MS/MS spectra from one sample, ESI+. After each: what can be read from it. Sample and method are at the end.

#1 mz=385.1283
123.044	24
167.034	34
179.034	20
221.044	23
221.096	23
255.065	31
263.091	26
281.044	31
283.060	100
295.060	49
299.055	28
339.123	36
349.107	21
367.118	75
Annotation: Fragments: 367.118 C21H19O6+, 295.060 C17H11O5+, 283.060 C16H11O5+. The ion is C21H21O7+. (p = 1.00). RT 48.3 min.

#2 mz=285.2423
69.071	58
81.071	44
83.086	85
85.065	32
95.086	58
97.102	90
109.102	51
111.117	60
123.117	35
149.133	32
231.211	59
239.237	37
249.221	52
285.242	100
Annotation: Assigned ions: 231.211 C17H27+, 111.117 C8H15+, 97.102 C7H13+, 95.086 C7H11+, 83.086 C6H11+, 69.071 C5H9+. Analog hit: 12-Hydroxy lauric acid | O=C(O)CCCCCCCCCCCO | [M+H]+ | delta +68.0626 | +C5H8. That gives C17H32O3 ([M+H]+). The formula is firmer than the structure. RT 49.5 min.

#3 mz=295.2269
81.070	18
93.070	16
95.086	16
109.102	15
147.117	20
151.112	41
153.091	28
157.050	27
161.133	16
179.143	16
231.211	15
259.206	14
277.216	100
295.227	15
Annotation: Fragment formulas: 277.216 C18H29O2+, 153.091 C9H13O2+, 151.112 C10H15O+. C18H31O3+; most likely C18H30O3 as [M+H]+. No structure assigned. (p = 0.85). RT 48.8 min.

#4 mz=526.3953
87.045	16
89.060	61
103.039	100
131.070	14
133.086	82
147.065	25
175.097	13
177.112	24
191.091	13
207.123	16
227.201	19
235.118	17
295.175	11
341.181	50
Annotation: Main product ions: 341.181 C14H29O9+, 177.112 C8H17O4+, 147.065 C6H11O4+, 133.086 C6H13O3+, 103.039 C4H7O3+, 89.060 C4H9O2+. C26H56NO9+; most likely C26H52O9 as [M+NH4]+. No structure assigned. Class: Carboxylic acids and derivatives. (p = 0.96). RT 49.8 min.

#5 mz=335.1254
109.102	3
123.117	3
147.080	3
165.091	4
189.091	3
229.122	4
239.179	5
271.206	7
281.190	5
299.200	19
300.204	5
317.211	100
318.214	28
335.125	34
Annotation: Unassigned. RT 49.2 min.

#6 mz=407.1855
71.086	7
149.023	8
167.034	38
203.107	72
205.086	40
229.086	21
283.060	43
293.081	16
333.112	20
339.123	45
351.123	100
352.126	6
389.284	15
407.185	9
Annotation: Assigned ions: 351.123 C21H19O5+, 339.123 C20H19O5+, 283.060 C16H11O5+, 203.107 C13H15O2+. The ion is C25H27O5+. (p = 1.00). RT 46.9 min.

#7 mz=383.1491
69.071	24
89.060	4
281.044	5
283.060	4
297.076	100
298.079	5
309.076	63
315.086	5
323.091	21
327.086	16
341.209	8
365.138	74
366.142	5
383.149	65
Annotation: C22H23O6+; most likely C22H22O6 as [M+H]+. No structure assigned. (p = 0.98). RT 47.3 min.

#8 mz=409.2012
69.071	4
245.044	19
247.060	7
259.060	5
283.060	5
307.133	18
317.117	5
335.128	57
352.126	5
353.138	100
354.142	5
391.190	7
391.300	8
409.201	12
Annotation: Fragment formulas: 391.190 C25H27O4+, 353.138 C21H21O5+, 335.128 C21H19O4+, 307.133 C20H19O3+, 247.060 C13H11O5+, 245.044 C13H9O5+. The ion is C25H29O5+. (p = 1.00). RT 47.1 min.

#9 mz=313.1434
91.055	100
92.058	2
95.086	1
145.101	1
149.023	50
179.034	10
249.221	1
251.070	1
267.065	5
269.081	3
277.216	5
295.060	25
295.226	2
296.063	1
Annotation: Fragment formulas: 179.034 C9H7O4+, 149.023 C8H5O3+, 91.055 C7H7+. [M+H]+ of C19H20O4: Benzyl butyl phthalate, CCCCOC(=O)c1ccccc1C(=O)OCc1ccccc1, or an isomer much like it. (p = 0.93). RT 47.0 min.
Ranked candidates for C19H20O4 [M+H]+: Benzyl butyl phthalate, CCCCOC(=O)c1ccccc1C(=O)OCc1ccccc1 45% | not listed 55%

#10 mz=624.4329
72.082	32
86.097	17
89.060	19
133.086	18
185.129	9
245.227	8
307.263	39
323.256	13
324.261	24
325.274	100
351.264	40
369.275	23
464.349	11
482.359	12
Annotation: Main product ions: 351.264 C20H35N2O3+, 325.274 C20H37O3+, 307.263 C20H35O2+. C32H58N5O7+; most likely C32H57N5O7 as [M+H]+. No structure assigned. (p = 0.96). RT 49.5 min.
Ranked candidates for C32H57N5O7 [M+H]+: emericellamide F, CCCCCCCCC(C)C1CC(=O)NCC(=O)NC(C(C)C)C(=O)NC(CC(C)C)C(=O)NC(C)C(=O)NC(C)C(=O)O1 24% | emericellamide E, CCCCCCCCCC1OC(=O)C(C)NC(=O)C(C)NC(=O)C(CC(C)C)NC(=O)C(C(C)C)NC(=O)CNC(=O)C1C 11% | not listed 65%

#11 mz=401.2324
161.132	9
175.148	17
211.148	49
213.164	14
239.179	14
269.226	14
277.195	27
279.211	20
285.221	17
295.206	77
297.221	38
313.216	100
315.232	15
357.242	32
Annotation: Fragment formulas: 313.216 C21H29O2+, 297.221 C21H29O+, 295.206 C21H27O+, 211.148 C16H19+. The ion is C24H33O5+. Class: Steroids and steroid derivatives. (p = 1.00). RT 48.3 min.

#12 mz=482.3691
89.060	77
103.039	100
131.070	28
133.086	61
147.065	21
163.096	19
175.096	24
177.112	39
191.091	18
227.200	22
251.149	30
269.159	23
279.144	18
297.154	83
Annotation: Peaks explained: 297.154 C12H25O8+, 103.039 C4H7O3+. C24H52NO8+; most likely C24H48O8 as [M+NH4]+. No structure assigned. Class: Carboxylic acids and derivatives. (p = 0.96). RT 49.7 min.

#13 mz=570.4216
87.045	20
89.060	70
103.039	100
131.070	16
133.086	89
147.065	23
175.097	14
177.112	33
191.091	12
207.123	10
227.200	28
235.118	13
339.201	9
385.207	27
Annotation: C28H60NO10+; most likely C28H56O10 as [M+NH4]+. No structure assigned. (p = 0.95). RT 49.5 min.
Ranked candidates for C28H56O10 [M+NH4]+: CCCCCCCCOCCOCCOCCOCCOCCOCCOCCOCC(=O)OC(C)(C)C 6% | CCCCCCCCCCCCOCCOCCOCCOCCOCCOCCOCCOCC(=O)O 6% | CCCCCCCCCCCCOC(=O)COCCOCCOCCOCCOCCOCCOCCO (in silico) 3% | not listed 85%

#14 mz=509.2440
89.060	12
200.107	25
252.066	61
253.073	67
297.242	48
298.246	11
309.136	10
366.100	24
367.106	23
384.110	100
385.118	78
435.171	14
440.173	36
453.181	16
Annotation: Assigned ions: 385.118 C23H17N2O4+, 252.066 C15H10NO3+, 200.107 C13H14NO+. C32H33N2O4+; most likely C32H32N2O4 as [M+H]+. No structure assigned. (p = 0.98). RT 48.1 min.

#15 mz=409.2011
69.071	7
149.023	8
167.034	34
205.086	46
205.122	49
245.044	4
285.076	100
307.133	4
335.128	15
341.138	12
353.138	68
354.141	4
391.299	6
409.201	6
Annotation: Assigned ions: 353.138 C21H21O5+, 335.128 C21H19O4+, 285.076 C16H13O5+, 205.122 C13H17O2+, 205.086 C12H13O3+, 167.034 C8H7O4+. The ion is C25H29O5+. (p = 0.94). RT 48.0 min.

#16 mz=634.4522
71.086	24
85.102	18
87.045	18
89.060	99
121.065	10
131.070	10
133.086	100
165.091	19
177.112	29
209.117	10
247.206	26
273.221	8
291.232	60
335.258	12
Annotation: Peaks explained: 291.232 C19H31O2+, 247.206 C17H27O+, 177.112 C8H17O4+, 133.086 C6H13O3+, 89.060 C4H9O2+, 71.086 C5H11+. [M+NH4]+, C33H60O10, CCCCCCCCCc1ccc(OCCOCCOCCOCCOCCOCCOCCOCCOCCO)cc1, Nonoxynol-9 [level 2] Stereochemistry is not determined. (Benzenoids > Phenol ethers). RT 49.6 min.

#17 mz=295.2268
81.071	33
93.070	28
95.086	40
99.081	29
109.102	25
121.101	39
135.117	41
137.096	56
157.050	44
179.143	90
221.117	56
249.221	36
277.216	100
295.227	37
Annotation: Fragments: 277.216 C18H29O2+, 179.143 C12H19O+, 137.096 C9H13O+, 135.117 C10H15+, 121.101 C9H13+, 95.086 C7H11+. The ion is C18H31O3+. (p = 1.00). RT 48.2 min.

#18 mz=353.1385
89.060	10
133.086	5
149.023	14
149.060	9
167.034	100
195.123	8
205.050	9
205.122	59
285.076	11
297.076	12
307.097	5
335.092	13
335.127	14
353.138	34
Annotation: Assigned ions: 205.122 C13H17O2+, 167.034 C8H7O4+, 149.023 C8H5O3+. The ion is C21H21O5+. (p = 0.92) Co-elutes with scan 15, which gives this ion as a fragment: possibly formed in the source. RT 47.9 min.

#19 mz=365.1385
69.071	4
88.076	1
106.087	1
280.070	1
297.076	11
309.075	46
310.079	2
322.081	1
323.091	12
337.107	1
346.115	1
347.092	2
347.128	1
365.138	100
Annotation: Fragment formulas: 323.091 C19H15O5+, 309.075 C18H13O5+, 297.076 C17H13O5+, 69.071 C5H9+. Level 4: C22H21O5+. RT 47.4 min.

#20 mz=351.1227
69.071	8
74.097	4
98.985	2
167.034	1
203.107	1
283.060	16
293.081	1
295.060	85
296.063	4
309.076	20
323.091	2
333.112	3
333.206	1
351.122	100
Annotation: Fragment formulas: 309.076 C18H13O5+, 295.060 C17H11O5+, 283.060 C16H11O5+. The ion is C21H19O5+. (p = 1.00). RT 48.1 min.

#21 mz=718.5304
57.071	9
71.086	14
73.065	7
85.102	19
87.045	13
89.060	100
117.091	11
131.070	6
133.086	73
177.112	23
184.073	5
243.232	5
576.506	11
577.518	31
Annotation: Peaks explained: 177.112 C8H17O4+, 133.086 C6H13O3+, 89.060 C4H9O2+, 85.102 C6H13+. The ion is C35H76NO13+. Class: Organooxygen compounds. (p = 1.00). RT 48.4 min.

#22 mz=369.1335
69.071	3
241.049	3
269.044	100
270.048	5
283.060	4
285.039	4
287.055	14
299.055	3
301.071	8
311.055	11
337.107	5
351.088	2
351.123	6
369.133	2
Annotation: Assigned ions: 311.055 C17H11O6+, 287.055 C15H11O6+, 269.044 C15H9O5+. C21H21O6+; most likely C21H20O6 as [M+H]+. No structure assigned. Class: Benzopyrans. (p = 0.95). RT 49.1 min.

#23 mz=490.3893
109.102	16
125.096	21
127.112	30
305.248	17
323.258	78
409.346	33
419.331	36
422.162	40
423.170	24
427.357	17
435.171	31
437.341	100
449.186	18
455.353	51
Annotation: Fragments: 455.353 C30H47O3+, 437.341 C30H45O2+, 419.331 C30H43O+, 409.346 C29H45O+, 323.258 C20H35O3+, 127.112 C8H15O+. The ion is C30H52NO4+. (p = 0.97). RT 48.7 min.

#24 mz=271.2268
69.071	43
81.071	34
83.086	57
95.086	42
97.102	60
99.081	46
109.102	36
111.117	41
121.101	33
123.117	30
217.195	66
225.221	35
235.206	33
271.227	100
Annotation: Assigned ions: 217.195 C16H25+, 97.102 C7H13+, 83.086 C6H11+. Level 3: related to the [M+H]+ ion of 12-Hydroxy lauric acid, O=C(O)CCCCCCCCCCCO, with +C4H6 (+54.0470 Da). Formula C16H30O3, [M+H]+. The formula is firmer than the structure. RT 47.6 min.

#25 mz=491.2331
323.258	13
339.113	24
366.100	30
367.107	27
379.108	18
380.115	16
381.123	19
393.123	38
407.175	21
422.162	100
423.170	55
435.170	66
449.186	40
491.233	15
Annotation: Assigned ions: 435.170 C28H23N2O3+, 423.170 C27H23N2O3+. The ion is C32H31N2O3+. Class: Prenol lipids. (p = 0.99). RT 49.0 min.

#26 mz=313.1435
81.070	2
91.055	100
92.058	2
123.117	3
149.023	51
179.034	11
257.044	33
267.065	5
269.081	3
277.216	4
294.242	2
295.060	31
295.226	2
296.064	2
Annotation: Assigned ions: 179.034 C9H7O4+, 149.023 C8H5O3+, 91.055 C7H7+. [M+H]+ of C19H20O4: Benzyl butyl phthalate, CCCCOC(=O)c1ccccc1C(=O)OCc1ccccc1, or an isomer much like it. Class: Benzene and substituted derivatives. (p = 0.91). RT 47.9 min.
Ranked candidates for C19H20O4 [M+H]+: Benzyl butyl phthalate, CCCCOC(=O)c1ccccc1C(=O)OCc1ccccc1 44% | not listed 56%

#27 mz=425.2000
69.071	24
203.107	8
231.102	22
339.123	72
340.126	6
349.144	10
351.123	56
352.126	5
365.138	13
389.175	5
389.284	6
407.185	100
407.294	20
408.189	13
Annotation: Unknown. RT 49.2 min.

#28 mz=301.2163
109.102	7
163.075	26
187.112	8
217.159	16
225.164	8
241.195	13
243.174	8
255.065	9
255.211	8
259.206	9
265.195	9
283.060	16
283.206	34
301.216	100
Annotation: Fragment formulas: 283.206 C20H27O+, 163.075 C10H11O2+. The ion is C20H29O2+. (p = 1.00). RT 46.9 min.

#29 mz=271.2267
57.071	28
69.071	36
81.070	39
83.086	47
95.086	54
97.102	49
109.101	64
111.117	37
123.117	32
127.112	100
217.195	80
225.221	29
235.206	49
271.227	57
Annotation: Assigned ions: 217.195 C16H25+, 127.112 C8H15O+, 109.101 C8H13+, 95.086 C7H11+. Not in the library, but it fragments like 12-Hydroxy lauric acid (O=C(O)CCCCCCCCCCCO) offset by +54.0470 = +C4H6. Formula C16H30O3, [M+H]+. Treat the relationship as a lead only. RT 48.4 min.

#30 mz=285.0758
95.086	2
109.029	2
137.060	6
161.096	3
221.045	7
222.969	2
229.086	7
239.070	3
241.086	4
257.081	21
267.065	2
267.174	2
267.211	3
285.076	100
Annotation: Fragment formulas: 257.081 C15H13O4+, 241.086 C15H13O3+, 239.070 C15H11O3+, 229.086 C14H13O3+, 221.045 C11H9O5+, 137.060 C8H9O2+. The ion is C16H13O5+. (p = 0.99). RT 48.0 min.

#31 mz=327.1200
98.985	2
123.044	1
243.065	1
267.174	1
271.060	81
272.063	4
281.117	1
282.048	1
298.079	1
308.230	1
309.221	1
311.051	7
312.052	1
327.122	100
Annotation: Unknown. RT 47.1 min.

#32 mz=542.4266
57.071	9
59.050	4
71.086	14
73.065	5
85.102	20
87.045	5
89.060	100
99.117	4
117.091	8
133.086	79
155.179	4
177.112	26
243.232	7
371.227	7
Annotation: Fragment formulas: 133.086 C6H13O3+, 89.060 C4H9O2+. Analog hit: Polidocanol | CCCCCCCCCCCCOCCOCCOCCOCCOCCOCCOCCOCCOCCO | [M+NH4]+ | delta -58.0419 | -C3H6O. So [M+NH4]+ of C27H56O9. The scaffold is a hypothesis. RT 49.0 min.

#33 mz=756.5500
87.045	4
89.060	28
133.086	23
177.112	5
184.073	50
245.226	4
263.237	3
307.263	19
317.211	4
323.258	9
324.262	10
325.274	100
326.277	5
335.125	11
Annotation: Main product ions: 335.125 C14H24O7P+, 325.274 C20H37O3+, 307.263 C20H35O2+, 184.073 C5H15NO4P+. Lipid: PC 34:3 (C42H78NO8P, [M+H]+). RT 49.5 min.

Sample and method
Source: Aspergillus nidulans
Instrument: Q Exactive
Preparation in this study: Organic solvent extracts of fungal cultures analysed by LC-MS/MS on a Q Exactive.
This injection: genotype: wild type; extract: organic solvent extract; strain: FGSC A4
Title: Effect of HDAC inhibition on metabolome of Aspergillus nidulans and discovery of many aspercryptins
Accession: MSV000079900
